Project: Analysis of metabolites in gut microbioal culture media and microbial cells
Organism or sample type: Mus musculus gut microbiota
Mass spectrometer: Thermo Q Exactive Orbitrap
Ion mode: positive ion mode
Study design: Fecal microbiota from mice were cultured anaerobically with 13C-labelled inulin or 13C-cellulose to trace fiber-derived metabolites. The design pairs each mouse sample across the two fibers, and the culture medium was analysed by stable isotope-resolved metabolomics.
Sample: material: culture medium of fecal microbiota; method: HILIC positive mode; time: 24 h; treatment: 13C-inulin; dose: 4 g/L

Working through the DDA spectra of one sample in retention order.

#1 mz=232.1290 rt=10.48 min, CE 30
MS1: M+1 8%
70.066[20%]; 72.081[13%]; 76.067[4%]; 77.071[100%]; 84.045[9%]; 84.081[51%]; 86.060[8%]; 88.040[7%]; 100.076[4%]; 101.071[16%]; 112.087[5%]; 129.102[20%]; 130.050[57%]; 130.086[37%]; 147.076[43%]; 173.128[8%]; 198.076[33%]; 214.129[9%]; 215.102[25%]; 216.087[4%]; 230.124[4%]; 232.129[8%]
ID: Ion C9H18N3O4+, likely [M+H]+ of C9H17N3O4; structure open. Estimated probability 0.96.
Candidates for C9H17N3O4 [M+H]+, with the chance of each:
- 5-amino-2-(4-aminobutanoylamino)-5-oxopentanoic acid, NCCCC(=O)NC(CCC(N)=O)C(=O)O (in silico): 0.12
- not listed: 0.88
Peaks:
- m/z 215.102 C9H15N2O4+ (NH3 lost)
- m/z 173.128 C8H17N2O2+ (CHNO2 lost)
- m/z 147.076 C5H11N2O3+ (C4H7NO lost)
- m/z 130.086 C6H12NO2+ (C3H6N2O2 lost)
- m/z 130.050 C5H8NO3+ (C4H10N2O lost)
- m/z 129.102 C6H13N2O+ (C3H5NO3 lost)
- m/z 112.087 C5H10N3+ (C4H8O4 lost)
- m/z 101.071 C4H9N2O+ (C5H9NO3 lost)
- m/z 88.040 C3H6NO2+ (C6H12N2O2 lost)
- m/z 86.060 C4H8NO+ (C5H10N2O3 lost)
- m/z 84.081 C5H10N+ (C4H8N2O4 lost)
- m/z 84.045 C4H6NO+ (C5H12N2O3 lost)
- m/z 77.071 C2H9N2O+ (C7H9NO3 lost)
- m/z 72.081 C4H10N+ (C5H8N2O4 lost)
- m/z 70.066 C4H8N+ (C5H10N2O4 lost)

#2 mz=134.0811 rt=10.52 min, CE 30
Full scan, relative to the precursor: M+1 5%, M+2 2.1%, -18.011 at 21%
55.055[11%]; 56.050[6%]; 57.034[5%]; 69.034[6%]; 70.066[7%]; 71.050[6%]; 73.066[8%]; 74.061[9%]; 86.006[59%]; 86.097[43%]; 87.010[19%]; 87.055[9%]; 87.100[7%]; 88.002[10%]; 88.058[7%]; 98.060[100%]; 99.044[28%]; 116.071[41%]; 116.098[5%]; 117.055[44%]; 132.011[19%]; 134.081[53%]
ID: Ion C5H12NO3+, likely [M+H]+ of C5H11NO3; structure open. Class: Carboxylic acids and derivatives. Estimated probability 0.97.
Candidates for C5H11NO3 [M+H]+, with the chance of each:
- 5-amino-3-hydroxypentanoic acid, NCCC(O)CC(=O)O: 0.18
- 4-amino-4-hydroxy-3-methylbutanoic acid, CC(CC(=O)O)C(N)O: 0.05
- not listed: 0.77
Peaks:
- m/z 134.081 C5H12NO3+ (precursor)
- m/z 117.055 C5H9O3+ (NH3 lost)
- m/z 116.071 C5H10NO2+ (H2O lost)
- m/z 99.044 C5H7O2+ (H2O + NH3 lost)
- m/z 98.060 C5H8NO+ (2 H2O lost)
- m/z 74.061 C3H8NO+ (C2H4O2 lost)
- m/z 73.066 C4H9O+ (CH3NO2 lost)
- m/z 71.050 C4H7O+ (CH5NO2 lost)
- m/z 70.066 C4H8N+ (CH2O2 + H2O lost)
- m/z 69.034 C4H5O+ (CH7NO2 lost)
- m/z 57.034 C3H5O+ (C2H7NO2 lost)
- m/z 56.050 C3H6N+ (C2H6O3 lost)
- m/z 55.055 C4H7+ (CH5NO3 lost)

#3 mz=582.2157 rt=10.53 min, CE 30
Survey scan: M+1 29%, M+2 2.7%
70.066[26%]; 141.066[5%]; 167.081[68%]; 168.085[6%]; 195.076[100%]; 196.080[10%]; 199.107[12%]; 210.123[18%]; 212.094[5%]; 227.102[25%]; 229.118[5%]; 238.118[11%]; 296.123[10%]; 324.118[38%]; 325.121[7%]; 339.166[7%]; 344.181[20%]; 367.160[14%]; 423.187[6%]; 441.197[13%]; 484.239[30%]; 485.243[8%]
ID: Ion C21H37N5O12P+, likely [M+H]+ of C21H36N5O12P; structure open. Estimated probability 0.90.
Peaks:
- m/z 484.239 C21H34N5O8+ (H3PO4 lost)
- m/z 344.181 C15H26N3O6+
- m/z 324.118 C14H18N3O6+
- m/z 296.123 C13H18N3O5+
- m/z 238.118 C11H16N3O3+
- m/z 229.118 C10H17N2O4+
- m/z 227.102 C10H15N2O4+
- m/z 210.123 C10H16N3O2+
- m/z 199.107 C9H15N2O3+
- m/z 195.076 C9H11N2O3+
- m/z 167.081 C8H11N2O2+
- m/z 141.066 C6H9N2O2+
- m/z 70.066 C4H8N+

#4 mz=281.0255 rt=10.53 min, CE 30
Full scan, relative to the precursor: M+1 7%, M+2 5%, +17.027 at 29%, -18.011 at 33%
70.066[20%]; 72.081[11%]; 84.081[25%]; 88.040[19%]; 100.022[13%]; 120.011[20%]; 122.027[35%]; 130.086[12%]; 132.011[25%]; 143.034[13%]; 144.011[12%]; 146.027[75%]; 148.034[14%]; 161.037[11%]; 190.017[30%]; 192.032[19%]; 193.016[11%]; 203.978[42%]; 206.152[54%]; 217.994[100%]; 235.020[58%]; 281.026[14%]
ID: Formula only (level 4): C8H12N2O5S2, [M+H]+.
Peaks:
- m/z 281.026 C8H13N2O5S2+ (precursor)
- m/z 235.020 C7H11N2O3S2+ (CH2O2 lost)
- m/z 217.994 C7H8NO3S2+ (CH5NO2 lost)
- m/z 203.978 C6H6NO3S2+ (C2H7NO2 lost)
- m/z 193.016 C6H9O5S+ (C2H4N2S lost)
- m/z 192.032 C6H10NO4S+ (C2H3NOS lost)
- m/z 190.017 C6H8NO4S+ (C2H5NOS lost)
- m/z 161.037 C5H9N2O2S+ (C3H4O3S lost)
- m/z 146.027 C5H8NO2S+ (C3H5NO3S lost)
- m/z 144.011 C5H6NO2S+ (C3H7NO3S lost)
- m/z 143.034 C6H7O4+ (C2H6N2OS2 lost)
- m/z 132.011 C4H6NO2S+ (C4H7NO3S lost)
- m/z 130.086 C6H12NO2+ (C2HNO3S2 lost)
- m/z 122.027 C3H8NO2S+ (C5H5NO3S lost)
- m/z 120.011 C3H6NO2S+ (C5H7NO3S lost)
- m/z 100.022 C4H6NS+ (C4H7NO5S lost)
- m/z 88.040 C3H6NO2+ (C5H7NO3S2 lost)
- m/z 84.081 C5H10N+ (C3H3NO5S2 lost)
- m/z 72.081 C4H10N+
- m/z 70.066 C4H8N+

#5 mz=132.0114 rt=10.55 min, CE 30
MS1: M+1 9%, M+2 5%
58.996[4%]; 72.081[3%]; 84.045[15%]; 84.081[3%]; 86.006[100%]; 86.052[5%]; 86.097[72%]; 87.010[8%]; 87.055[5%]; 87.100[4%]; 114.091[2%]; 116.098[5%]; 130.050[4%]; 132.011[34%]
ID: Ion formula C4H6NO2S+; adduct and structure open. May be an in-source fragment. Estimated probability 0.98.
Peaks:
- m/z 132.011 C4H6NO2S+ (precursor)
- m/z 86.006 C3H4NS+ (CH2O2 lost)
- m/z 84.045 C4H6NO+ (OS lost)

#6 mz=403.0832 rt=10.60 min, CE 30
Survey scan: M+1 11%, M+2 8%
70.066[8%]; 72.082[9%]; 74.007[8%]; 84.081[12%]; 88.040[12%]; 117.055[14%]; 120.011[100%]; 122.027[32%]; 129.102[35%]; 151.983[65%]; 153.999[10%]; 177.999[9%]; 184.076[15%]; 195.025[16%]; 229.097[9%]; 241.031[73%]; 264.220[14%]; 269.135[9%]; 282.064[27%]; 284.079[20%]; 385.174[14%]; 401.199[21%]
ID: Ion C12H23N2O9S2+, likely [M+H]+ of C12H22N2O9S2; structure open. Estimated probability 0.96.
Candidates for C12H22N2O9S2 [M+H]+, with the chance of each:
- NC(CSSCC(NC(=O)C(O)CC(O)C(O)CO)C(=O)O)C(=O)O (in silico): 0.11
- not listed: 0.89
Peaks:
- m/z 284.079 C9H18NO7S+ (C3H5NO2S lost)
- m/z 282.064 C9H16NO7S+ (C3H7NO2S lost)
- m/z 269.135 C9H21N2O7+ (C3H2O2S2 lost)
- m/z 184.076 C12H10NO+
- m/z 129.102 C6H13N2O+
- m/z 122.027 C3H8NO2S+
- m/z 120.011 C3H6NO2S+
- m/z 117.055 C5H9O3+
- m/z 88.040 C3H6NO2+
- m/z 84.081 C5H10N+
- m/z 74.007 C2H4NS+
- m/z 72.082 C4H10N+
- m/z 70.066 C4H8N+

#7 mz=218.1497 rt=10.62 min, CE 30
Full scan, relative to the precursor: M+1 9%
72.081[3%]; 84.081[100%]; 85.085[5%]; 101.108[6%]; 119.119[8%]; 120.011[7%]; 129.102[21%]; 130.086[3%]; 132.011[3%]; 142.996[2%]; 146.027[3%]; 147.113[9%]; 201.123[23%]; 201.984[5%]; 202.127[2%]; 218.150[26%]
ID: Ion formula C9H20N3O3+; adduct and structure open. Class: Carboxylic acids and derivatives. Estimated probability 1.00.
Peaks:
- m/z 218.150 C9H20N3O3+ (precursor)
- m/z 201.123 C9H17N2O3+ (NH3 lost)
- m/z 147.113 C6H15N2O2+ (C3H5NO lost)
- m/z 129.102 C6H13N2O+ (C3H7NO2 lost)
- m/z 101.108 C5H13N2+ (C4H7NO3 lost)
- m/z 84.081 C5H10N+ (C4H10N2O3 lost)

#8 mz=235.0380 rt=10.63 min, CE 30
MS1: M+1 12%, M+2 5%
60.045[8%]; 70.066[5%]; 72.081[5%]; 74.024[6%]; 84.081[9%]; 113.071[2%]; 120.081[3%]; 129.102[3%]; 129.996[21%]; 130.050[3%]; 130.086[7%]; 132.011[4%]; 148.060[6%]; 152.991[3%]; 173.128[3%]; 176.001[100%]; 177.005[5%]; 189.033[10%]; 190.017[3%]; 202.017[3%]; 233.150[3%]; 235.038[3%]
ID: Ion C7H11N2O5S+, likely [M+H]+ of C7H10N2O5S; structure open. Class: Carboxylic acids and derivatives. Estimated probability 0.95.
Peaks:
- m/z 235.038 C7H11N2O5S+ (precursor)
- m/z 189.033 C6H9N2O3S+ (CH2O2 lost)
- m/z 176.001 C5H6NO4S+ (C2H5NO lost)
- m/z 148.060 C5H10NO4+ (C2HNOS lost)
- m/z 132.011 C4H6NO2S+ (C3H5NO3 lost)
- m/z 129.996 C4H4NO2S+ (C3H7NO3 lost)
- m/z 84.081 C5H10N+ (C2HNO5S lost)
- m/z 74.024 C2H4NO2+ (C5H7NO3S lost)
- m/z 72.081 C4H10N+ (C3HNO5S lost)
- m/z 70.066 C4H8N+ (C3H3NO5S lost)
- m/z 60.045 C2H6NO+ (C5H5NO4S lost)

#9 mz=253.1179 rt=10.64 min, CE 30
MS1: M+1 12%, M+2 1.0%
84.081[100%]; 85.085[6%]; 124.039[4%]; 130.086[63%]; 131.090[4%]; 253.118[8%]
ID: Ion formula C12H17N2O4+; adduct and structure open. Class: Carboxylic acids and derivatives. Estimated probability 0.97.
Candidates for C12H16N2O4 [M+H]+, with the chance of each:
- NC(CCCC[n+]1cccc(C(=O)[O-])c1)C(=O)O (in silico): 0.17
- NC(CCCCNC1=CC(=O)C(=O)C=C1)C(=O)O (in silico): 0.04
- not listed: 0.79
Peaks:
- m/z 253.118 C12H17N2O4+ (precursor)
- m/z 130.086 C6H12NO2+ (C6H5NO2 lost)
- m/z 124.039 C6H6NO2+ (C6H11NO2 lost)
- m/z 84.081 C5H10N+ (C7H7NO4 lost)

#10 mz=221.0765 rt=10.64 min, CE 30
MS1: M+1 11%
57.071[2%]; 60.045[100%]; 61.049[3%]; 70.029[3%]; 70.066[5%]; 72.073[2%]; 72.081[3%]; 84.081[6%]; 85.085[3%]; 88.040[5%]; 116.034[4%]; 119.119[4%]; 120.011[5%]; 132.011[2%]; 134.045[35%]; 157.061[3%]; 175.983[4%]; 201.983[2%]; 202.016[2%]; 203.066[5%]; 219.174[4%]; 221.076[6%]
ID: Ion C7H13N2O6+, likely [M+H]+ of C7H12N2O6; structure open. Class: Carboxylic acids and derivatives. Estimated probability 0.98.
Candidates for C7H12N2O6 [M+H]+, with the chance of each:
- H-ser-asp-oh, NC(CO)C(=O)NC(CC(=O)O)C(=O)O: 0.26
- not listed: 0.74
Peaks:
- m/z 221.076 C7H13N2O6+ (precursor)
- m/z 203.066 C7H11N2O5+ (H2O lost)
- m/z 134.045 C4H8NO4+ (C3H5NO2 lost)
- m/z 116.034 C4H6NO3+ (C3H7NO3 lost)
- m/z 88.040 C3H6NO2+ (C4H7NO4 lost)
- m/z 84.081 C5H10N+ (C2H3NO6 lost)
- m/z 70.066 C4H8N+ (C3H5NO6 lost)
- m/z 60.045 C2H6NO+ (C5H7NO5 lost)

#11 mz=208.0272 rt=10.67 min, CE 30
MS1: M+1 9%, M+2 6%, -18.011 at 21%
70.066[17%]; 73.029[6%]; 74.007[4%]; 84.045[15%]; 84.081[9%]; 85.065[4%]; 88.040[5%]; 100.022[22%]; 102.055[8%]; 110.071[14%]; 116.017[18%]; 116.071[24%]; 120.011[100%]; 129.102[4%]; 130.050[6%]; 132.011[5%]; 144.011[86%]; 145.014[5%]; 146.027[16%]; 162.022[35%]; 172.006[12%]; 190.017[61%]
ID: Ion formula C6H10NO5S+; adduct and structure open. Class: Carboxylic acids and derivatives. Estimated probability 1.00.
Peaks:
- m/z 190.017 C6H8NO4S+ (H2O lost)
- m/z 172.006 C6H6NO3S+ (2 H2O lost)
- m/z 162.022 C5H8NO3S+ (CH2O2 lost)
- m/z 146.027 C5H8NO2S+ (CH2O3 lost)
- m/z 144.011 C5H6NO2S+ (CH2O2 + H2O lost)
- m/z 132.011 C4H6NO2S+ (C2H4O3 lost)
- m/z 130.050 C5H8NO3+ (CH2O2S lost)
- m/z 120.011 C3H6NO2S+ (C3H4O3 lost)
- m/z 116.071 C5H10NO2+ (CO3S lost)
- m/z 116.017 C4H6NOS+ (C2H4O4 lost)
- m/z 102.055 C4H8NO2+ (C2H2O3S lost)
- m/z 100.022 C4H6NS+ (C2H4O5 lost)
- m/z 88.040 C3H6NO2+ (C3H4O3S lost)
- m/z 85.065 C5H9O+ (CHNO4S lost)
- m/z 84.081 C5H10N+ (CO5S lost)
- m/z 84.045 C4H6NO+ (C2H4O4S lost)
- m/z 74.007 C2H4NS+ (C4H6O5 lost)
- m/z 73.029 C3H5O2+ (C3H5NO3S lost)
- m/z 70.066 C4H8N+ (C2H2O5S lost)

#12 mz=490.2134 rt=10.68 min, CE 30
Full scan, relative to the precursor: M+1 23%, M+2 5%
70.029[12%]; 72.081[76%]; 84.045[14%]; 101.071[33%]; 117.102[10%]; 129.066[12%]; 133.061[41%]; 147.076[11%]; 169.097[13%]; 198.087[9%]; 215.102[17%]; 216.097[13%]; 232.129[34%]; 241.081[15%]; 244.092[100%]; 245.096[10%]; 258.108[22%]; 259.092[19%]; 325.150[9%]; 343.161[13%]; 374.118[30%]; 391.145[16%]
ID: Ion C19H32N5O10+, likely [M+H]+ of C19H31N5O10; structure open. Class: Polypeptides. Estimated probability 0.99.
Candidates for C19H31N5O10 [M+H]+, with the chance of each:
- CC(C)C(N)C(=O)NC(CC(=O)O)C(=O)NC(CCC(N)=O)C(=O)NC(CCC(=O)O)C(=O)O (in silico): 0.13
- not listed: 0.87
Peaks:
- m/z 374.118 C14H20N3O9+ (C5H12N2O lost)
- m/z 259.092 C10H15N2O6+
- m/z 258.108 C10H16N3O5+
- m/z 244.092 C9H14N3O5+
- m/z 241.081 C10H13N2O5+
- m/z 232.129 C9H18N3O4+
- m/z 216.097 C8H14N3O4+
- m/z 215.102 C9H15N2O4+
- m/z 198.087 C8H12N3O3+
- m/z 169.097 C8H13N2O2+
- m/z 147.076 C5H11N2O3+
- m/z 133.061 C4H9N2O3+
- m/z 129.066 C5H9N2O2+
- m/z 117.102 C5H13N2O+
- m/z 101.071 C4H9N2O+
- m/z 84.045 C4H6NO+
- m/z 72.081 C4H10N+
- m/z 70.029 C3H4NO+

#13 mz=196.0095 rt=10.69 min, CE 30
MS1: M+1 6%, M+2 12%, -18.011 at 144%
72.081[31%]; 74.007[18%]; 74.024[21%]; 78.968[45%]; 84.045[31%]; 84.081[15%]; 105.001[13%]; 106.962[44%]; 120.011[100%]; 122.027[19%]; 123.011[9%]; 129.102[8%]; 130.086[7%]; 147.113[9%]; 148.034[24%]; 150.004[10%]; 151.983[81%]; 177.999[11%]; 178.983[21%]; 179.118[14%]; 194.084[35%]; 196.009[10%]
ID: Ion C5H10NO3S2+, likely [M+H]+ of C5H9NO3S2; structure open. Class: Carboxylic acids and derivatives. Estimated probability 0.83.
Candidates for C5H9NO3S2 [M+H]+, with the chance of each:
- NC(CSSCC=O)C(=O)O (in silico): 0.10
- not listed: 0.90
Peaks:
- m/z 196.009 C5H10NO3S2+ (precursor)
- m/z 178.983 C5H7O3S2+ (NH3 lost)
- m/z 177.999 C5H8NO2S2+ (H2O lost)
- m/z 151.983 C3H6NO2S2+ (C2H4O lost)
- m/z 150.004 C4H8NOS2+ (CH2O2 lost)
- m/z 123.011 C3H7O3S+ (C2H3NS lost)
- m/z 122.027 C3H8NO2S+ (C2H2OS lost)
- m/z 120.011 C3H6NO2S+ (C2H4OS lost)
- m/z 106.962 C2H3OS2+ (C3H7NO2 lost)
- m/z 105.001 C3H5O2S+ (C2H5NOS lost)
- m/z 84.081 C5H10N+ (O3S2 lost)
- m/z 84.045 C4H6NO+ (CH4O2S2 lost)
- m/z 78.968 CH3S2+ (C4H7NO3 lost)
- m/z 74.024 C2H4NO2+ (C3H6OS2 lost)
- m/z 74.007 C2H4NS+ (C3H6O3S lost)
- m/z 72.081 C4H10N+ (CO3S2 lost)

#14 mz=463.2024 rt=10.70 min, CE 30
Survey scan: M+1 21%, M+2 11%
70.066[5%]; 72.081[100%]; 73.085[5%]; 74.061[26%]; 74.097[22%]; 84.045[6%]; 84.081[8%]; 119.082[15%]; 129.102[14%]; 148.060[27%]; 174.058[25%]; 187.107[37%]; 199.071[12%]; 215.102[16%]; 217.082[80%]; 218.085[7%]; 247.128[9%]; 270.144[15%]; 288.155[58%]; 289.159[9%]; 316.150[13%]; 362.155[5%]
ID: Ion C18H31N4O10+, likely [M+H]+ of C18H30N4O10; structure open. Class: Polypeptides. Estimated probability 0.92.
Candidates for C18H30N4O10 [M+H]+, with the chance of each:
- CC(C)C(NC(=O)C(CC(=O)O)NC(=O)C(N)C(C)O)C(=O)NC(CCC(=O)O)C(=O)O (in silico): 0.21
- not listed: 0.79
Peaks:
- m/z 362.155 C14H24N3O8+ (C4H7NO2 lost)
- m/z 316.150 C13H22N3O6+ (C5H9NO4 lost)
- m/z 288.155 C12H22N3O5+ (C6H9NO5 lost)
- m/z 270.144 C12H20N3O4+ (C6H11NO6 lost)
- m/z 247.128 C10H19N2O5+
- m/z 217.082 C8H13N2O5+
- m/z 215.102 C9H15N2O4+
- m/z 199.071 C8H11N2O4+
- m/z 187.107 C8H15N2O3+
- m/z 148.060 C5H10NO4+
- m/z 129.102 C6H13N2O+
- m/z 119.082 C4H11N2O2+
- m/z 84.081 C5H10N+
- m/z 84.045 C4H6NO+
- m/z 74.097 C4H12N+
- m/z 74.061 C3H8NO+
- m/z 72.081 C4H10N+
- m/z 70.066 C4H8N+

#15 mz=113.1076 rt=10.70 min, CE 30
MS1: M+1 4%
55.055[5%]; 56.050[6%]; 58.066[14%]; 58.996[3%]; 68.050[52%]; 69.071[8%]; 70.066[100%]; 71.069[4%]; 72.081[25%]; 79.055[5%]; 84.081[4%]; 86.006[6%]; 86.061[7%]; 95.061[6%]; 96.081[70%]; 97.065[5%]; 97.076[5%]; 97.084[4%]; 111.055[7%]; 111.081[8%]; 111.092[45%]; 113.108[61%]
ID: Ion formula C6H13N2+; adduct and structure open. Estimated probability 0.98.
Peaks:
- m/z 113.108 C6H13N2+ (precursor)
- m/z 97.076 C5H9N2+ (CH4 lost)
- m/z 96.081 C6H10N+ (NH3 lost)
- m/z 84.081 C5H10N+ (CH3N lost)
- m/z 72.081 C4H10N+ (C2H3N lost)
- m/z 70.066 C4H8N+ (C2H5N lost)
- m/z 69.071 C5H9+ (CH4N2 lost)
- m/z 68.050 C4H6N+ (C2H7N lost)
- m/z 58.066 C3H8N+ (C3H5N lost)
- m/z 56.050 C3H6N+ (C3H7N lost)
- m/z 55.055 C4H7+ (C2H6N2 lost)

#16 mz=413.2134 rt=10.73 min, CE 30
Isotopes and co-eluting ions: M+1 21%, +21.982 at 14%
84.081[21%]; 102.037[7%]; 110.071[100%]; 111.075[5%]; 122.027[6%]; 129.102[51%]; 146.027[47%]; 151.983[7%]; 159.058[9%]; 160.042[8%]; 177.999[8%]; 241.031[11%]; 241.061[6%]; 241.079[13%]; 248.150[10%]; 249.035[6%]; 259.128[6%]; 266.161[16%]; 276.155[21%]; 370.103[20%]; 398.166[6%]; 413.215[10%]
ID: Ion C17H29N6O6+, likely [M+H]+ of C17H28N6O6; structure open. Class: Polypeptides. Estimated probability 0.99.
Candidates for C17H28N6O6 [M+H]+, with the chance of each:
- NCCCCC(NC(=O)C(N)Cc1cnc[nH]1)C(=O)NC(CCC(=O)O)C(=O)O: 0.50
- not listed: 0.50
Peaks:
- m/z 413.215 C17H29N6O6+ (precursor)
- m/z 276.155 C11H22N3O5+ (C6H7N3O lost)
- m/z 259.128 C11H19N2O5+ (C6H10N4O lost)
- m/z 129.102 C6H13N2O+
- m/z 110.071 C5H8N3+
- m/z 84.081 C5H10N+

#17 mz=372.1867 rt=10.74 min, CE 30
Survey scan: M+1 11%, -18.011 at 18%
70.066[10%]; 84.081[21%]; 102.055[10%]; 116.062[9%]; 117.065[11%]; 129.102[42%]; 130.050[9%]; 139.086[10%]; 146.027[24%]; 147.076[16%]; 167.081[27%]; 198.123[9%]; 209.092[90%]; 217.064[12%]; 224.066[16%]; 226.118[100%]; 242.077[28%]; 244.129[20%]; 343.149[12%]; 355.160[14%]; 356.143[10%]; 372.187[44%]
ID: Ion formula C15H26N5O6+; adduct and structure open. Estimated probability 0.91.
Peaks:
- m/z 372.187 C15H26N5O6+ (precursor)
- m/z 343.149 C13H21N5O6+•
- m/z 244.129 C10H18N3O4+ (C5H8N2O2 lost)
- m/z 242.077 C9H12N3O5+ (C6H14N2O lost)
- m/z 226.118 C10H16N3O3+ (C5H10N2O3 lost)
- m/z 224.066 C9H10N3O4+ (C6H16N2O2 lost)
- m/z 209.092 C10H13N2O3+ (C5H13N3O3 lost)
- m/z 198.123 C9H16N3O2+ (C6H10N2O4 lost)
- m/z 167.081 C8H11N2O2+
- m/z 147.076 C5H11N2O3+
- m/z 139.086 C7H11N2O+
- m/z 130.050 C5H8NO3+
- m/z 129.102 C6H13N2O+
- m/z 117.065 C4H9N2O2+
- m/z 102.055 C4H8NO2+
- m/z 84.081 C5H10N+
- m/z 70.066 C4H8N+

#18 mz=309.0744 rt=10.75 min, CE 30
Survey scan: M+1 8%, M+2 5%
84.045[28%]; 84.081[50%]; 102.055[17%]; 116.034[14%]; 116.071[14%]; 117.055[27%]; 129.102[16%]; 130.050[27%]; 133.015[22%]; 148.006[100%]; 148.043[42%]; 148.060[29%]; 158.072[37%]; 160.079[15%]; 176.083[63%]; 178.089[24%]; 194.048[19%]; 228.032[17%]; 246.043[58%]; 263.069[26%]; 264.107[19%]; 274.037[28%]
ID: Ion C10H17N2O7S+, likely [M+H]+ of C10H16N2O7S; structure open. Class: Carboxylic acids and derivatives. Estimated probability 0.94.
Peaks:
- m/z 274.037 C10H12NO6S+ (H2O + NH3 lost)
- m/z 263.069 C9H15N2O5S+ (CH2O2 lost)
- m/z 246.043 C9H12NO5S+ (CH5NO2 lost)
- m/z 228.032 C9H10NO4S+ (CH7NO3 lost)
- m/z 194.048 C6H12NO4S+ (C4H5NO3 lost)
- m/z 178.089 C7H16NO2S+ (C3HNO5 lost)
- m/z 160.079 C7H14NOS+ (C3H3NO6 lost)
- m/z 148.060 C5H10NO4+ (C5H7NO3S lost)
- m/z 148.043 C5H10NO2S+ (C5H7NO5 lost)
- m/z 148.006 C4H6NO3S+ (C6H11NO4 lost)
- m/z 130.050 C5H8NO3+ (C5H9NO4S lost)
- m/z 129.102 C6H13N2O+ (C4H4O6S lost)
- m/z 117.055 C5H9O3+ (C5H8N2O4S lost)
- m/z 116.071 C5H10NO2+ (C5H7NO5S lost)
- m/z 116.034 C4H6NO3+ (C6H11NO4S lost)
- m/z 102.055 C4H8NO2+
- m/z 84.081 C5H10N+
- m/z 84.045 C4H6NO+

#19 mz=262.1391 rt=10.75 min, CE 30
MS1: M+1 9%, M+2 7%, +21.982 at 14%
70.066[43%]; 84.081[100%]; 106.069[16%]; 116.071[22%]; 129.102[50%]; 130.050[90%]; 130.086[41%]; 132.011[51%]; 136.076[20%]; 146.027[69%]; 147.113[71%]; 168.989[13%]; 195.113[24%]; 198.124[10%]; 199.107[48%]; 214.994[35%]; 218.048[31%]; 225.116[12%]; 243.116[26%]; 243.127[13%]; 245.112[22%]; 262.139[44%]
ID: Ion C10H20N3O5+, likely [M+H]+ of C10H19N3O5; structure open. Estimated probability 0.95.
Peaks:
- m/z 262.139 C10H20N3O5+ (precursor)
- m/z 245.112 C10H17N2O5+ (NH3 lost)
- m/z 199.107 C9H15N2O3+ (CH5NO2 lost)
- m/z 198.124 C9H16N3O2+ (CH2O2 + H2O lost)
- m/z 147.113 C6H15N2O2+ (C4H5NO3 lost)
- m/z 136.076 C8H10NO+ (C2H10N2O4 lost)
- m/z 130.086 C6H12NO2+ (C4H8N2O3 lost)
- m/z 130.050 C5H8NO3+ (C5H12N2O2 lost)
- m/z 129.102 C6H13N2O+ (C4H7NO4 lost)
- m/z 116.071 C5H10NO2+ (C5H10N2O3 lost)
- m/z 84.081 C5H10N+ (C5H10N2O5 lost)
- m/z 70.066 C4H8N+ (C6H12N2O5 lost)

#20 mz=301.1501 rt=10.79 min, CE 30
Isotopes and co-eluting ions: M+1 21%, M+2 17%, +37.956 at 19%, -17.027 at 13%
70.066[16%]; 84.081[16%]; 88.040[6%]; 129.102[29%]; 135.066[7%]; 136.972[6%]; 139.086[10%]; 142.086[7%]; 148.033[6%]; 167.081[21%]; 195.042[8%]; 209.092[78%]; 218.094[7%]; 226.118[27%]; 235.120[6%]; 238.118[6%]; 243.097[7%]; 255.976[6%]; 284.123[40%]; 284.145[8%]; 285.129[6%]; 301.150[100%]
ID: Ion formula probably C12H21N4O5+. Estimated probability 0.82.
Peaks:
- m/z 301.150 C12H21N4O5+ (precursor)
- m/z 284.123 C12H18N3O5+ (NH3 lost)
- m/z 243.097 C10H15N2O5+ (C2H6N2 lost)
- m/z 238.118 C11H16N3O3+ (CH5NO2 lost)
- m/z 235.120 C11H15N4O2+ (CH6O3 lost)
- m/z 226.118 C10H16N3O3+ (C2H5NO2 lost)
- m/z 209.092 C10H13N2O3+ (C2H8N2O2 lost)
- m/z 167.081 C8H11N2O2+ (C4H10N2O3 lost)
- m/z 142.086 C7H12NO2+ (C5H9N3O3 lost)
- m/z 139.086 C7H11N2O+ (C5H10N2O4 lost)
- m/z 135.066 C6H7N4+ (C6H14O5 lost)
- m/z 129.102 C6H13N2O+ (C6H8N2O4 lost)
- m/z 88.040 C3H6NO2+
- m/z 84.081 C5H10N+
- m/z 70.066 C4H8N+

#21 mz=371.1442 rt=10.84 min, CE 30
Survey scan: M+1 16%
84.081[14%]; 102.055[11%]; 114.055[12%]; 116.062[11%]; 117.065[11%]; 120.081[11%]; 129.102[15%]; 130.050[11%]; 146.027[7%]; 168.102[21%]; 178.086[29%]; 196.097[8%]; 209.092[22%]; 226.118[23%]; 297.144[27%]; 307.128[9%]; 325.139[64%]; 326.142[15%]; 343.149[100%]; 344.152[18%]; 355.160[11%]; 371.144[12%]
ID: C16H23N2O8+ fits the precursor and fragments; [M+H]+ of C16H22N2O8. Structure not assigned.
Peaks:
- m/z 371.144 C16H23N2O8+ (precursor)
- m/z 343.149 C15H23N2O7+ (CO lost)
- m/z 325.139 C15H21N2O6+ (CH2O2 lost)
- m/z 307.128 C15H19N2O5+ (CH2O2 + H2O lost)
- m/z 297.144 C14H21N2O5+ (C2H2O3 lost)
- m/z 209.092 C10H13N2O3+ (C6H10O5 lost)
- m/z 196.097 C10H14NO3+ (C6H9NO5 lost)
- m/z 178.086 C10H12NO2+ (C6H11NO6 lost)
- m/z 168.102 C9H14NO2+
- m/z 130.050 C5H8NO3+
- m/z 129.102 C6H13N2O+
- m/z 120.081 C8H10N+
- m/z 117.065 C4H9N2O2+
- m/z 116.062 C9H8+•
- m/z 114.055 C5H8NO2+
- m/z 102.055 C4H8NO2+
- m/z 84.081 C5H10N+

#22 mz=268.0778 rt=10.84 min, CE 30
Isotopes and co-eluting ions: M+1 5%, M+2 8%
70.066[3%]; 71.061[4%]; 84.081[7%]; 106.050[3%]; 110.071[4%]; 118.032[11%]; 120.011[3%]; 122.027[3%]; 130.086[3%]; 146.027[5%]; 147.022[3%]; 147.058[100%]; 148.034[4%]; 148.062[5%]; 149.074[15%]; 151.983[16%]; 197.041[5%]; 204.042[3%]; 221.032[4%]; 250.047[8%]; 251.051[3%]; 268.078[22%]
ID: Ion C8H18N3O3S2+, likely [M+H]+ of C8H17N3O3S2; structure open. Class: Carboxylic acids and derivatives. Estimated probability 0.90.
Candidates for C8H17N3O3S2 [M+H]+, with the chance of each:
- NCCC(=O)NCCSSCC(N)C(=O)O (in silico): 0.21
- not listed: 0.79
Peaks:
- m/z 268.078 C8H18N3O3S2+ (precursor)
- m/z 197.041 C5H13N2O2S2+ (C3H5NO lost)
- m/z 151.983 C3H6NO2S2+ (C5H12N2O lost)
- m/z 149.074 C5H13N2OS+ (C3H5NO2S lost)
- m/z 147.058 C5H11N2OS+ (C3H7NO2S lost)
- m/z 146.027 C5H8NO2S+ (C3H10N2OS lost)
- m/z 118.032 C4H8NOS+ (C4H10N2O2S lost)
- m/z 84.081 C5H10N+ (C3H8N2O3S2 lost)
- m/z 71.061 C3H7N2+ (C5H11NO3S2 lost)

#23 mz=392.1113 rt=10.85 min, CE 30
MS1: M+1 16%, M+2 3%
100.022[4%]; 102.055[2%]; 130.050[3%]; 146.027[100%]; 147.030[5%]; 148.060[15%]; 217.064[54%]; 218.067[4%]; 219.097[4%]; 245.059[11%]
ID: Ion C14H22N3O8S+, likely [M+H]+ of C14H21N3O8S; structure open. Class: Carboxylic acids and derivatives. Estimated probability 0.94.
Peaks:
- m/z 245.059 C9H13N2O4S+ (C5H9NO4 lost)
- m/z 217.064 C8H13N2O3S+ (C6H9NO5 lost)
- m/z 148.060 C5H10NO4+
- m/z 146.027 C5H8NO2S+

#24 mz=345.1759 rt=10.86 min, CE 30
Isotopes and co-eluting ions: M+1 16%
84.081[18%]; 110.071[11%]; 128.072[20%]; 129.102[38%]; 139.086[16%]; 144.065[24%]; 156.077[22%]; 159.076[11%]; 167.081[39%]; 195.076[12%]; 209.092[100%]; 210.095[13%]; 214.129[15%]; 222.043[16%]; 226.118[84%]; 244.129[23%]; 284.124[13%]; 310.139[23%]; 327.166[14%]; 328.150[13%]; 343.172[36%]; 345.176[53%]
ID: Ion formula C14H25N4O6+; adduct and structure open. Estimated probability 0.91.
Peaks:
- m/z 345.176 C14H25N4O6+ (precursor)
- m/z 328.150 C14H22N3O6+ (NH3 lost)
- m/z 327.166 C14H23N4O5+ (H2O lost)
- m/z 310.139 C14H20N3O5+ (H2O + NH3 lost)
- m/z 284.124 C12H18N3O5+ (C2H7NO lost)
- m/z 244.129 C10H18N3O4+ (C4H7NO2 lost)
- m/z 226.118 C10H16N3O3+ (C4H9NO3 lost)
- m/z 209.092 C10H13N2O3+ (C4H12N2O3 lost)
- m/z 195.076 C9H11N2O3+ (C5H14N2O3 lost)
- m/z 167.081 C8H11N2O2+ (C6H14N2O4 lost)
- m/z 159.076 C6H11N2O3+ (C8H14N2O3 lost)
- m/z 156.077 C6H10N3O2+ (C8H15NO4 lost)
- m/z 144.065 C6H10NO3+
- m/z 139.086 C7H11N2O+
- m/z 129.102 C6H13N2O+
- m/z 110.071 C5H8N3+
- m/z 84.081 C5H10N+

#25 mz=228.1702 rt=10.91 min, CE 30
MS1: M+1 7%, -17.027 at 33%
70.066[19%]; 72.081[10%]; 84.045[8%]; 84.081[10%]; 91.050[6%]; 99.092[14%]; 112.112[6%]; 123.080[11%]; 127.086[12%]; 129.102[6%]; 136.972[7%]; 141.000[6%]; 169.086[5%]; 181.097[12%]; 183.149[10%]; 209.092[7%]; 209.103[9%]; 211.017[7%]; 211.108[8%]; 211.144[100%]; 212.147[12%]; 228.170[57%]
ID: Ion formula probably C11H22N3O2+. Estimated probability 0.86.
Peaks:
- m/z 228.170 C11H22N3O2+ (precursor)
- m/z 211.144 C11H19N2O2+ (NH3 lost)
- m/z 183.149 C10H19N2O+ (CH3NO lost)
- m/z 129.102 C6H13N2O+ (C5H9NO lost)
- m/z 127.086 C6H11N2O+ (C5H11NO lost)
- m/z 123.080 C8H11O+ (C3H11N3O lost)
- m/z 112.112 C7H14N+ (C4H8N2O2 lost)
- m/z 99.092 C5H11N2+ (C6H11NO2 lost)
- m/z 91.050 C2H7N2O2+ (C9H15N lost)
- m/z 84.081 C5H10N+ (C6H12N2O2 lost)
- m/z 84.045 C4H6NO+ (C7H16N2O lost)
- m/z 72.081 C4H10N+ (C7H12N2O2 lost)
- m/z 70.066 C4H8N+ (C7H14N2O2 lost)
